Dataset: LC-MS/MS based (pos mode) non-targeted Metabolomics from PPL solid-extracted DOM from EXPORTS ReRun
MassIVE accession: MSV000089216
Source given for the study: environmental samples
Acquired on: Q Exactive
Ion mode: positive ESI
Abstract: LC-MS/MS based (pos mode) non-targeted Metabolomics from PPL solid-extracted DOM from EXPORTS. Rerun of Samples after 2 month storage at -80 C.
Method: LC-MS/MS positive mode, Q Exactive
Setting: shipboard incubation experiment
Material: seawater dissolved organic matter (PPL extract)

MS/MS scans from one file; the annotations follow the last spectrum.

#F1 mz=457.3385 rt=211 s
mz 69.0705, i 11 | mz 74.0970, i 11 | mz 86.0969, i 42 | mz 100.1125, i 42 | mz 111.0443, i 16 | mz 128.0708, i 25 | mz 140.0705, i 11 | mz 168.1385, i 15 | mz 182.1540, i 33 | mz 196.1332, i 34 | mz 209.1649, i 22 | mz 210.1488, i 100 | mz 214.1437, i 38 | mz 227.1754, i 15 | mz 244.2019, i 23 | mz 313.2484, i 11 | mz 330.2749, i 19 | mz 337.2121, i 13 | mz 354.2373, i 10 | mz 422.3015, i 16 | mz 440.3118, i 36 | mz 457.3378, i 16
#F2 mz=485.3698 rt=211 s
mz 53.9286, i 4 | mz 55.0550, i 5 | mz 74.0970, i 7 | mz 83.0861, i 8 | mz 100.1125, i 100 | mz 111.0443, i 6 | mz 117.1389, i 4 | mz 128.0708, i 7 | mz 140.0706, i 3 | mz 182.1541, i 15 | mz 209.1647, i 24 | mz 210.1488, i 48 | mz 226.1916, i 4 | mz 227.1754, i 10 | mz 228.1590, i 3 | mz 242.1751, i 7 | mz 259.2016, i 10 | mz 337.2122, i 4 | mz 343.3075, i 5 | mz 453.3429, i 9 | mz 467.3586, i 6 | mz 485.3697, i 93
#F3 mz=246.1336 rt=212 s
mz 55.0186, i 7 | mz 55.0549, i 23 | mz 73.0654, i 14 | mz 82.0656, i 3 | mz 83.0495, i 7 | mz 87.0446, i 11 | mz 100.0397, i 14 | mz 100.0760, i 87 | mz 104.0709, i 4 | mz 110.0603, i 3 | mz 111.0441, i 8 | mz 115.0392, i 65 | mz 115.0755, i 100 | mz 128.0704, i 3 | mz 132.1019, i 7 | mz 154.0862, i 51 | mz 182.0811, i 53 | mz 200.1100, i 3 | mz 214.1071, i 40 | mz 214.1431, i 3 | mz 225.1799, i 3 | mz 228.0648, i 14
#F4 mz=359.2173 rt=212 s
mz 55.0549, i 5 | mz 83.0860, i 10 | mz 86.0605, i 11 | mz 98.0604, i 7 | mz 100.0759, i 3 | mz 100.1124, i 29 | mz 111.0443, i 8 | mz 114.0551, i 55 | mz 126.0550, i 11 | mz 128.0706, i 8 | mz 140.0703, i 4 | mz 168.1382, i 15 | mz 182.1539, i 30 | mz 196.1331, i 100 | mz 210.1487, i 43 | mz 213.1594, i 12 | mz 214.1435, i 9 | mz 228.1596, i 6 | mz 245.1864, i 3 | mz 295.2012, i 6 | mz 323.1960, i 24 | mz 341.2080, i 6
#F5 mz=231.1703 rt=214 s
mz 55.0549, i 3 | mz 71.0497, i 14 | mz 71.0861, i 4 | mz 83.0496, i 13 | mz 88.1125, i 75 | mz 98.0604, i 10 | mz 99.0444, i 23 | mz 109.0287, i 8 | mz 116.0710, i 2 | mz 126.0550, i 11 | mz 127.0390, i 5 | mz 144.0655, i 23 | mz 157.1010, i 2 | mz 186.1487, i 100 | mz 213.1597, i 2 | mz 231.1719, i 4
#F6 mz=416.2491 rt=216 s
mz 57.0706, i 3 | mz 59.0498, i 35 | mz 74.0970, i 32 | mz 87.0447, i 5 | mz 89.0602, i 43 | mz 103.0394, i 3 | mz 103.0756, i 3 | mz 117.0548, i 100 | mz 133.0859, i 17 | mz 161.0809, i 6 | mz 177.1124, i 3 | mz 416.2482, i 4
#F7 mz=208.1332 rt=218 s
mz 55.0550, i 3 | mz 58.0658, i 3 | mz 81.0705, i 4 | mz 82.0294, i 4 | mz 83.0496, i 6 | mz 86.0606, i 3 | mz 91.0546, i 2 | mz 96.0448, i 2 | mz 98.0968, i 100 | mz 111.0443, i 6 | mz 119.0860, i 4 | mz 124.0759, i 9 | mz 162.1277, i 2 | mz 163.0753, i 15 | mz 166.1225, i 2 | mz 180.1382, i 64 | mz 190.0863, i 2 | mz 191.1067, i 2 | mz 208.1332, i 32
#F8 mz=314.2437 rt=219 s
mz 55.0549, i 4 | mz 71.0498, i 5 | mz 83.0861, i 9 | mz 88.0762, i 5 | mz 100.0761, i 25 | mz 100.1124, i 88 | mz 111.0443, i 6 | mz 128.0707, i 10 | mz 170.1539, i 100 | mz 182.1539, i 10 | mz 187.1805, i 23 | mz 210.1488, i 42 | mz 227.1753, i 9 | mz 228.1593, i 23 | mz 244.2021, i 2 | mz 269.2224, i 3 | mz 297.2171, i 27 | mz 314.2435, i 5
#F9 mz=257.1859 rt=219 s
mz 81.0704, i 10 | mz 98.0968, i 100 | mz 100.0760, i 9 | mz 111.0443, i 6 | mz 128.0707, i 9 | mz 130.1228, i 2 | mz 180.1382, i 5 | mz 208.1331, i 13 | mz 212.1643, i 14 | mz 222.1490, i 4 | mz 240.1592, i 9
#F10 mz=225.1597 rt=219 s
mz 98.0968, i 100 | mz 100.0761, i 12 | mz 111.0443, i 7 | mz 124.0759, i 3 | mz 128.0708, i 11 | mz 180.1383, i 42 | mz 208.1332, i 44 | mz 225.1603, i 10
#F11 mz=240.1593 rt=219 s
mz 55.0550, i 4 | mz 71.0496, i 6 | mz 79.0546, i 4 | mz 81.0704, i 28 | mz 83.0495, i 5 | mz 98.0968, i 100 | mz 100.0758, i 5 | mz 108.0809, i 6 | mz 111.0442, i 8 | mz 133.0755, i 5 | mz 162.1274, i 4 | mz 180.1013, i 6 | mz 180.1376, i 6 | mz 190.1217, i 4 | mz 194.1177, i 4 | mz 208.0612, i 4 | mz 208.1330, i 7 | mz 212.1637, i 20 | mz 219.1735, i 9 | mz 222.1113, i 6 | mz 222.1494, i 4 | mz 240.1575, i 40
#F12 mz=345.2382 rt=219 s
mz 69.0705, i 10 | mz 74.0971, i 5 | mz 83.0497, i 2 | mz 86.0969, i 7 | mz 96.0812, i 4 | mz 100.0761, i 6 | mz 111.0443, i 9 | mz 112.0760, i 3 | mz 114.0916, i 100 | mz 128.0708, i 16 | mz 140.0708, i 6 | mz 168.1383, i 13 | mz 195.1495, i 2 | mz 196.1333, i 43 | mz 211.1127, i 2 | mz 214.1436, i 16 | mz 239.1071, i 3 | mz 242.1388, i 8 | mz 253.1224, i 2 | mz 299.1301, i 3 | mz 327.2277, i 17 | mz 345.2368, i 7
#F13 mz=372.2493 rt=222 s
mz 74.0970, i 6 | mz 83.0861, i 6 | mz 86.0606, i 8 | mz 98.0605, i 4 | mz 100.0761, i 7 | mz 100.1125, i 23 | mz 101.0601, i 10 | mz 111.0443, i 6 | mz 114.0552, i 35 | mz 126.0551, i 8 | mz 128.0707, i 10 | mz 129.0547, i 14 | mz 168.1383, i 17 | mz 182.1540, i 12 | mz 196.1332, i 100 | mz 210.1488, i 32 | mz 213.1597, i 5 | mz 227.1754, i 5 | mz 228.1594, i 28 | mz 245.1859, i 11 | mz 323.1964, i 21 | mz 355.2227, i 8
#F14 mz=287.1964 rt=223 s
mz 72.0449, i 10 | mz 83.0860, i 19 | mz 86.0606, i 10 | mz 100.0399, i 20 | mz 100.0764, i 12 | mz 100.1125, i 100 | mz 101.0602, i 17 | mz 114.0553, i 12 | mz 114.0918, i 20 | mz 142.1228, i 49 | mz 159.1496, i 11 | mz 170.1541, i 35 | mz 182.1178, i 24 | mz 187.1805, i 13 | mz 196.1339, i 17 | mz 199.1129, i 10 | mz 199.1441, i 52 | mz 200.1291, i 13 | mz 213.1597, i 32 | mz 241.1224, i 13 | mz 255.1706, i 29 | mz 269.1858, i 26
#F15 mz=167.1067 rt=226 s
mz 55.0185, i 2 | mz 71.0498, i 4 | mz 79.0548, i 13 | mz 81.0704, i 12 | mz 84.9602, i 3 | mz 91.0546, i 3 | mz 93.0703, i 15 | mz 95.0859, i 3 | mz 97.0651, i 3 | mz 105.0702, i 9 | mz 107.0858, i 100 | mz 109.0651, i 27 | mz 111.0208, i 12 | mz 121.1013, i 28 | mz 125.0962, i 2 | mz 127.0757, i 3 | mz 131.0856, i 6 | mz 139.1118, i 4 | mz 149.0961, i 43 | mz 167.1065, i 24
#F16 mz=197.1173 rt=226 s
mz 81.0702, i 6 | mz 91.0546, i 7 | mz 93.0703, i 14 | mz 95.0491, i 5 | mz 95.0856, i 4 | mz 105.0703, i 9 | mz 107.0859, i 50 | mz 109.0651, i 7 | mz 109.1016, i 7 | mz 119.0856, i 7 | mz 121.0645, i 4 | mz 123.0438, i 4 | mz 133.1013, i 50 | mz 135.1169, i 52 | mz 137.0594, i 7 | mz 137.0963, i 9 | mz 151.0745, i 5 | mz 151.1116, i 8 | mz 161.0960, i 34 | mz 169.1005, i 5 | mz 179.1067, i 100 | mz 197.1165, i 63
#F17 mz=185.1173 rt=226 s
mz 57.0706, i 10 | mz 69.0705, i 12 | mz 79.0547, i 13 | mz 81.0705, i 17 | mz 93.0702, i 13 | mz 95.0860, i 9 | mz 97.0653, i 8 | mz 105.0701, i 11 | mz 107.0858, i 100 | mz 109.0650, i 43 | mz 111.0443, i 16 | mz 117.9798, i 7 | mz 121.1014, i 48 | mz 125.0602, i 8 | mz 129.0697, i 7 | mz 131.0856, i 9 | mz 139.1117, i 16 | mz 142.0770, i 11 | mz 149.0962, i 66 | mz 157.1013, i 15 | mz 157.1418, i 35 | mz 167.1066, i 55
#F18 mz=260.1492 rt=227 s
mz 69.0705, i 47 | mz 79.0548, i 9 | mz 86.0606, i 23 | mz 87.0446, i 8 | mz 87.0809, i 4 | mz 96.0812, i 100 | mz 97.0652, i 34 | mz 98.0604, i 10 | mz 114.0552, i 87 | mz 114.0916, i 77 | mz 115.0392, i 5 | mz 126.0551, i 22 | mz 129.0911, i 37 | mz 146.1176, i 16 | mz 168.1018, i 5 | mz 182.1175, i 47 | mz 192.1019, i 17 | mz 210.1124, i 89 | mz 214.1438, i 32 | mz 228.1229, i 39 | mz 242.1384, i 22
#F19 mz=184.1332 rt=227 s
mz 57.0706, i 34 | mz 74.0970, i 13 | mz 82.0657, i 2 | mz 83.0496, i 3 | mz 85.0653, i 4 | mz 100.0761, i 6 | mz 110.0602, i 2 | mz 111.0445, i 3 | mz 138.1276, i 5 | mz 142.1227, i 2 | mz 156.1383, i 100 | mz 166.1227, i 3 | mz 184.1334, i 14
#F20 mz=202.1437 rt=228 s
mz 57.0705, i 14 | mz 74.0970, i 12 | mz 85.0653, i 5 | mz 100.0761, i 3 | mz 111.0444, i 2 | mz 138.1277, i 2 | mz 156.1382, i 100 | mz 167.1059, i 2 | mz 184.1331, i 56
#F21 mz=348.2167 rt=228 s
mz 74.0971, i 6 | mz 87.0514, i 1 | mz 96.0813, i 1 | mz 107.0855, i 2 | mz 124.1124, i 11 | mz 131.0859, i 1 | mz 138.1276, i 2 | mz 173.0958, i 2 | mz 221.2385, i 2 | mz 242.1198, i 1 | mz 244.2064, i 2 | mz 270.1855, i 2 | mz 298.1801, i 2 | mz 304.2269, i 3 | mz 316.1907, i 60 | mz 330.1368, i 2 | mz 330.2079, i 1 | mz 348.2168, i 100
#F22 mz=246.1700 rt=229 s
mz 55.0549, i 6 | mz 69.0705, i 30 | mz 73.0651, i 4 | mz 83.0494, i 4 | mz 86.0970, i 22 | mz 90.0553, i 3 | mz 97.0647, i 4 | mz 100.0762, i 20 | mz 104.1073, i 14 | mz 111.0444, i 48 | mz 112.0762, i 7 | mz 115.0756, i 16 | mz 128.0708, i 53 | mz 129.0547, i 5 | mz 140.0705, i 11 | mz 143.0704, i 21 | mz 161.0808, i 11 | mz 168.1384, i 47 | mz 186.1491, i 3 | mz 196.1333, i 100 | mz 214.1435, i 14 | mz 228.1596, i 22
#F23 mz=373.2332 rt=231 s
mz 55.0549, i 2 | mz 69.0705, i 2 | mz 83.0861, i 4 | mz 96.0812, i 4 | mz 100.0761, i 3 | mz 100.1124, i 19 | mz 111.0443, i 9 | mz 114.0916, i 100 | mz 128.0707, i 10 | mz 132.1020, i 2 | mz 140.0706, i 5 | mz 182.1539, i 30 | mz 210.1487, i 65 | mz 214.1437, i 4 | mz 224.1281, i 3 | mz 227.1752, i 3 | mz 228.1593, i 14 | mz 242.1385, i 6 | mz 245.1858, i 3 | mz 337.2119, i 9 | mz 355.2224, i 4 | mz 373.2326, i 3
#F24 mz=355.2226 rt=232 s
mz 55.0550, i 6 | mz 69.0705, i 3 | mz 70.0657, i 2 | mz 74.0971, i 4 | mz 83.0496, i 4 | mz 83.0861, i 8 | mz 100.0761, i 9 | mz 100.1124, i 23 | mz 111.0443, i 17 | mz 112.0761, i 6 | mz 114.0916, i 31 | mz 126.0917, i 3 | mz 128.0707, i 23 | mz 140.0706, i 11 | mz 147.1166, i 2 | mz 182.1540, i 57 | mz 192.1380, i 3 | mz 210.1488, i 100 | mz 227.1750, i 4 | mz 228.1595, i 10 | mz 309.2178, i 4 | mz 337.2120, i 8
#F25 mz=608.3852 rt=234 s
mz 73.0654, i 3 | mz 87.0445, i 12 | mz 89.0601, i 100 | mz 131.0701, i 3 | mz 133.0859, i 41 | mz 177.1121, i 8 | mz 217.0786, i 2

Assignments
F1 (457.3385): The ion is C23H45N4O5+.
Peaks:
  69.0705 C5H9+
  74.0970 C4H12N+
  86.0969 C5H12N+
  100.1125 C6H14N+
  111.0443 C6H7O2+
  128.0708 C6H10NO2+
  140.0705 C7H10NO2+
  168.1385 C10H18NO+
  182.1540 C11H20NO+
  196.1332 C11H18NO2+
  209.1649 C12H21N2O+
  210.1488 C12H20NO2+
  214.1437 C11H20NO3+
  227.1754 C12H23N2O2+
  244.2019 C12H26N3O2+
  422.3015 C23H40N3O4+ loss of H2O + NH3
  440.3118 C23H42N3O5+ loss of NH3
  457.3378 C23H45N4O5+ (precursor)
F2 (485.3698): C25H49N4O5+; most likely C25H48N4O5 as [M+H]+. No structure assigned.
Peaks:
  55.0550 C4H7+
  74.0970 C4H12N+
  83.0861 C6H11+
  100.1125 C6H14N+
  111.0443 C6H7O2+
  128.0708 C6H10NO2+
  182.1541 C11H20NO+
  209.1647 C12H21N2O+
  210.1488 C12H20NO2+
  227.1754 C12H23N2O2+
  242.1751 C13H24NO3+
  259.2016 C13H27N2O3+
  343.3075 C18H39N4O2+
  485.3697 C25H49N4O5+ (precursor)
F3 (246.1336): C11H20NO5+; most likely C11H19NO5 as [M+H]+. No structure assigned.
Candidates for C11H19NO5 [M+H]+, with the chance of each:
  O=C(O)CCCCCC(=O)NCCCC(=O)O (in silico) 0.10
  something else 0.90
Peaks:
  55.0186 C3H3O+
  55.0549 C4H7+
  73.0654 C4H9O+
  83.0495 C5H7O+
  87.0446 C4H7O2+
  100.0397 C4H6NO2+
  100.0760 C5H10NO+
  111.0441 C6H7O2+
  115.0392 C5H7O3+
  115.0755 C6H11O2+
  132.1019 C6H14NO2+
  154.0862 C8H12NO2+ loss of C3H8O3
  182.0811 C9H12NO3+ loss of C2H8O2
  214.1071 C10H16NO4+ loss of CH4O
F4 (359.2173): C17H31N2O6+; most likely C17H30N2O6 as [M+H]+. No structure assigned.
Candidates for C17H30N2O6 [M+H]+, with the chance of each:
  O=C(O)CCCCC(=O)NCCCCCCNC(=O)CCCC(=O)O (in silico) 0.13
  something else 0.87
Peaks:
  55.0549 C4H7+
  83.0860 C6H11+
  86.0605 C4H8NO+
  98.0604 C5H8NO+
  100.1124 C6H14N+
  111.0443 C6H7O2+
  114.0551 C5H8NO2+
  126.0550 C6H8NO2+
  128.0706 C6H10NO2+
  168.1382 C10H18NO+
  182.1539 C11H20NO+
  196.1331 C11H18NO2+
  210.1487 C12H20NO2+
  213.1594 C11H21N2O2+
  214.1435 C11H20NO3+
  228.1596 C12H22NO3+
  341.2080 C17H29N2O5+ loss of H2O
F5 (231.1703): The ion is C11H23N2O3+.
Peaks:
  71.0497 C4H7O+
  83.0496 C5H7O+
  88.1125 C5H14N+
  98.0604 C5H8NO+
  99.0444 C5H7O2+
  109.0287 C6H5O2+
  126.0550 C6H8NO2+
  127.0390 C6H7O3+
  144.0655 C6H10NO3+ loss of C5H13N
  186.1487 C10H20NO2+ loss of CH3NO
  231.1719 C11H23N2O3+ (precursor)
F6 (416.2491): The ion is C17H38NO10+. Likely class: Carboxylic acids and derivatives.
Peaks:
  59.0498 C3H7O+
  87.0447 C4H7O2+
  89.0602 C4H9O2+
  117.0548 C5H9O3+
  133.0859 C6H13O3+
  161.0809 C7H13O4+
  416.2482 C17H38NO10+ (precursor)
F7 (208.1332): The ion is C12H18NO2+.
Peaks:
  81.0705 C6H9+
  83.0496 C5H7O+
  98.0968 C6H12N+
  111.0443 C6H7O2+ loss of C6H11N
  124.0759 C7H10NO+ loss of C5H8O
  163.0753 C10H11O2+ loss of C2H7N
  180.1382 C11H18NO+ loss of CO
  208.1332 C12H18NO2+ (precursor)
F8 (314.2437): C16H32N3O3+; most likely C16H31N3O3 as [M+H]+. No structure assigned.
Peaks:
  71.0498 C4H7O+
  83.0861 C6H11+
  88.0762 C4H10NO+
  100.0761 C5H10NO+
  100.1124 C6H14N+
  111.0443 C6H7O2+
  128.0707 C6H10NO2+
  170.1539 C10H20NO+
  182.1539 C11H20NO+
  187.1805 C10H23N2O+
  210.1488 C12H20NO2+
  227.1753 C12H23N2O2+ loss of C4H9NO
  228.1593 C12H22NO3+ loss of C4H10N2
  297.2171 C16H29N2O3+ loss of NH3
  314.2435 C16H32N3O3+ (precursor)
F9 (257.1859): C13H25N2O3+; most likely C13H24N2O3 as [M+H]+. No structure assigned.
Peaks:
  81.0704 C6H9+
  98.0968 C6H12N+
  100.0760 C5H10NO+
  111.0443 C6H7O2+
  128.0707 C6H10NO2+
  180.1382 C11H18NO+ loss of C2H7NO2
  208.1331 C12H18NO2+ loss of CH7NO
  212.1643 C12H22NO2+ loss of CH3NO
  240.1592 C13H22NO3+ loss of NH3
F10 (225.1597): The ion is C12H21N2O2+.
Peaks:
  98.0968 C6H12N+
  100.0761 C5H10NO+
  111.0443 C6H7O2+
  128.0708 C6H10NO2+ loss of C6H11N
  180.1383 C11H18NO+ loss of CH3NO
  208.1332 C12H18NO2+ loss of NH3
  225.1603 C12H21N2O2+ (precursor)
F11 (240.1593): The ion is C13H22NO3+.
Peaks:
  71.0496 C4H7O+
  79.0546 C6H7+
  81.0704 C6H9+
  83.0495 C5H7O+
  98.0968 C6H12N+
  100.0758 C5H10NO+
  108.0809 C7H10N+
  111.0442 C6H7O2+
  208.1330 C12H18NO2+ loss of CH4O
  222.1494 C13H20NO2+ loss of H2O
  240.1575 C13H22NO3+ (precursor)
F12 (345.2382): C17H33N2O5+; most likely C17H32N2O5 as [M+H]+. No structure assigned.
Peaks:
  69.0705 C5H9+
  74.0971 C4H12N+
  86.0969 C5H12N+
  100.0761 C5H10NO+
  111.0443 C6H7O2+
  114.0916 C6H12NO+
  128.0708 C6H10NO2+
  140.0708 C7H10NO2+
  168.1383 C10H18NO+
  196.1333 C11H18NO2+
  214.1436 C11H20NO3+
  242.1388 C12H20NO4+
  327.2277 C17H31N2O4+ loss of H2O
  345.2368 C17H33N2O5+ (precursor)
F13 (372.2493): The ion is C18H34N3O5+.
Peaks:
  74.0970 C4H12N+
  83.0861 C6H11+
  86.0606 C4H8NO+
  98.0605 C5H8NO+
  100.0761 C5H10NO+
  100.1125 C6H14N+
  101.0601 C5H9O2+
  111.0443 C6H7O2+
  114.0552 C5H8NO2+
  126.0551 C6H8NO2+
  128.0707 C6H10NO2+
  129.0547 C6H9O3+
  168.1383 C10H18NO+
  182.1540 C11H20NO+
  196.1332 C11H18NO2+
  210.1488 C12H20NO2+
  213.1597 C11H21N2O2+
  227.1754 C12H23N2O2+
  228.1594 C12H22NO3+
  245.1859 C12H25N2O3+
  355.2227 C18H31N2O5+ loss of NH3
F14 (287.1964): C14H27N2O4+; most likely C14H26N2O4 as [M+H]+. No structure assigned.
Peaks:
  72.0449 C3H6NO+
  83.0860 C6H11+
  86.0606 C4H8NO+
  100.0399 C4H6NO2+
  100.0764 C5H10NO+
  100.1125 C6H14N+
  101.0602 C5H9O2+
  114.0553 C5H8NO2+
  114.0918 C6H12NO+
  142.1228 C8H16NO+
  159.1496 C8H19N2O+
  170.1541 C10H20NO+
  182.1178 C10H16NO2+
  187.1805 C10H23N2O+
  196.1339 C11H18NO2+ loss of C3H9NO2
  199.1441 C10H19N2O2+ loss of C4H8O2
  200.1291 C10H18NO3+ loss of C4H9NO
  213.1597 C11H21N2O2+ loss of C3H6O2
  255.1706 C13H23N2O3+ loss of CH4O
  269.1858 C14H25N2O3+ loss of H2O
F15 (167.1067): The ion is C10H15O2+.
Peaks:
  79.0548 C6H7+ loss of C4H8O2
  81.0704 C6H9+ loss of C4H6O2
  93.0703 C7H9+ loss of C3H6O2
  105.0702 C8H9+ loss of C2H6O2
  107.0858 C8H11+ loss of C2H4O2
  109.0651 C7H9O+ loss of C3H6O
  121.1013 C9H13+ loss of CH2O2
  131.0856 C10H11+ loss of 2 H2O
  149.0961 C10H13O+ loss of H2O
  167.1065 C10H15O2+ (precursor)
F16 (197.1173): Loliolide, C11H16O3, [M+H]+, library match (level 2). SMILES CC1(C)CC(O)CC2(C)OC(=O)C=C12.
Peaks:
  81.0702 C6H9+
  91.0546 C7H7+
  93.0703 C7H9+
  95.0491 C6H7O+
  95.0856 C7H11+
  105.0703 C8H9+ loss of C3H8O3
  107.0859 C8H11+ loss of C3H6O3
  109.0651 C7H9O+ loss of C4H8O2
  109.1016 C8H13+ loss of C3H4O3
  119.0856 C9H11+ loss of C2H6O3
  121.0645 C8H9O+ loss of C3H8O2
  123.0438 C7H7O2+ loss of C4H10O
  133.1013 C10H13+ loss of CH2O2 + H2O
  135.1169 C10H15+ loss of CH2O3
  137.0594 C8H9O2+ loss of C3H8O
  137.0963 C9H13O+ loss of C2H4O2
  151.1116 C10H15O+ loss of CH2O2
  161.0960 C11H13O+ loss of 2 H2O
  179.1067 C11H15O2+ loss of H2O
  197.1165 C11H17O3+ (precursor)
F17 (185.1173): The ion is C10H17O3+.
Peaks:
  57.0706 C4H9+
  69.0705 C5H9+
  79.0547 C6H7+
  81.0705 C6H9+
  93.0702 C7H9+ loss of C3H8O3
  95.0860 C7H11+ loss of C3H6O3
  97.0653 C6H9O+ loss of C4H8O2
  105.0701 C8H9+ loss of C2H8O3
  107.0858 C8H11+ loss of C2H6O3
  109.0650 C7H9O+ loss of C3H8O2
  111.0443 C6H7O2+ loss of C4H10O
  121.1014 C9H13+ loss of CH2O2 + H2O
  125.0602 C7H9O2+ loss of C3H8O
  131.0856 C10H11+ loss of 3 H2O
  139.1117 C9H15O+ loss of CH2O2
  149.0962 C10H13O+ loss of 2 H2O
  167.1066 C10H15O2+ loss of H2O
F18 (260.1492): C12H22NO5+; most likely C12H21NO5 as [M+H]+. No structure assigned. Likely class: Fatty Acyls.
Candidates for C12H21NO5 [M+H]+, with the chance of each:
  COC(=O)CCCCCNC(=O)CCCC(=O)O (in silico) 0.15
  6-(5-carboxypentylamino)-6-oxohexanoic acid, O=C(O)CCCCCNC(=O)CCCCC(=O)O 0.05
  something else 0.80
Peaks:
  69.0705 C5H9+
  79.0548 C6H7+
  86.0606 C4H8NO+
  87.0446 C4H7O2+
  87.0809 C5H11O+
  96.0812 C6H10N+
  97.0652 C6H9O+
  98.0604 C5H8NO+
  114.0552 C5H8NO2+
  114.0916 C6H12NO+
  115.0392 C5H7O3+
  126.0551 C6H8NO2+
  129.0911 C7H13O2+
  146.1176 C7H16NO2+
  168.1018 C9H14NO2+ loss of C3H8O3
  182.1175 C10H16NO2+ loss of C2H6O3
  192.1019 C11H14NO2+ loss of CH8O3
  210.1124 C11H16NO3+ loss of CH6O2
  214.1438 C11H20NO3+ loss of CH2O2
  228.1229 C11H18NO4+ loss of CH4O
  242.1384 C12H20NO4+ loss of H2O
F19 (184.1332): The ion is C10H18NO2+.
Peaks:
  57.0706 C4H9+
  74.0970 C4H12N+
  85.0653 C5H9O+ loss of C5H9NO
  100.0761 C5H10NO+ loss of C5H8O
  138.1276 C9H16N+ loss of CH2O2
  156.1383 C9H18NO+ loss of CO
  184.1334 C10H18NO2+ (precursor)
F20 (202.1437): C10H20NO3+; most likely C10H19NO3 as [M+H]+. No structure assigned. Likely class: Carboxylic acids and derivatives.
Peaks:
  57.0705 C4H9+
  74.0970 C4H12N+
  85.0653 C5H9O+
  156.1382 C9H18NO+ loss of CH2O2
  184.1331 C10H18NO2+ loss of H2O
F21 (348.2167): C20H30NO4+; most likely C20H29NO4 as [M+H]+. No structure assigned.
Peaks:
  74.0971 C4H12N+
  107.0855 C8H11+
  124.1124 C8H14N+
  270.1855 C18H24NO+ loss of C2H6O3
  304.2269 C19H30NO2+ loss of CO2
  316.1907 C19H26NO3+ loss of CH4O
  348.2168 C20H30NO4+ (precursor)
F22 (246.1700): The ion is C12H24NO4+.
Peaks:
  55.0549 C4H7+
  69.0705 C5H9+
  86.0970 C5H12N+
  100.0762 C5H10NO+
  104.1073 C5H14NO+
  111.0444 C6H7O2+
  112.0762 C6H10NO+
  115.0756 C6H11O2+
  128.0708 C6H10NO2+
  129.0547 C6H9O3+
  143.0704 C7H11O3+
  161.0808 C7H13O4+ loss of C5H11N
  168.1384 C10H18NO+ loss of C2H6O3
  196.1333 C11H18NO2+ loss of CH6O2
  214.1435 C11H20NO3+ loss of CH4O
  228.1596 C12H22NO3+ loss of H2O
F23 (373.2332): C18H33N2O6+; most likely C18H32N2O6 as [M+H]+. No structure assigned. Likely class: Carboxylic acids and derivatives.
Candidates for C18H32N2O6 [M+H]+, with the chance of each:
  O=C(O)CCCCCNC(=O)CCCCC(=O)NCCCCCC(=O)O 0.18
  O=C(O)CCCCCNC(=O)CCCCCNC(=O)CCCCC(=O)O (in silico) 0.15
  something else 0.67
Peaks:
  96.0812 C6H10N+
  100.1124 C6H14N+
  111.0443 C6H7O2+
  114.0916 C6H12NO+
  128.0707 C6H10NO2+
  140.0706 C7H10NO2+
  182.1539 C11H20NO+
  210.1487 C12H20NO2+
  228.1593 C12H22NO3+
  242.1385 C12H20NO4+
  373.2326 C18H33N2O6+ (precursor)
F24 (355.2226): The ion is C18H31N2O5+.
Candidates, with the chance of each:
  O=C(O)CCCCC(=O)NCCCCCCNC(=O)CCCCC(=O)O as [M+H-H2O]+ 0.16
  O=C1CCCCC(=O)OC(=O)CCCCC(=O)NCCCCCCN1 as [M+H]+ (in silico) 0.05
  something else 0.79
Peaks:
  55.0550 C4H7+
  74.0971 C4H12N+
  83.0861 C6H11+
  100.0761 C5H10NO+
  100.1124 C6H14N+
  111.0443 C6H7O2+
  112.0761 C6H10NO+
  114.0916 C6H12NO+
  128.0707 C6H10NO2+
  140.0706 C7H10NO2+
  182.1540 C11H20NO+
  210.1488 C12H20NO2+
  228.1595 C12H22NO3+
F25 (608.3852): [M+NH4]+ of C26H54O14. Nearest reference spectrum HO-PEG13-OH, OCCOCCOCCOCCOCCOCCOCCOCCOCCOCCOCCOCCOCCO; the fit is partial, so an isomer is as likely.
Peaks:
  73.0654 C4H9O+
  87.0445 C4H7O2+
  89.0601 C4H9O2+
  133.0859 C6H13O3+
  177.1121 C8H17O4+
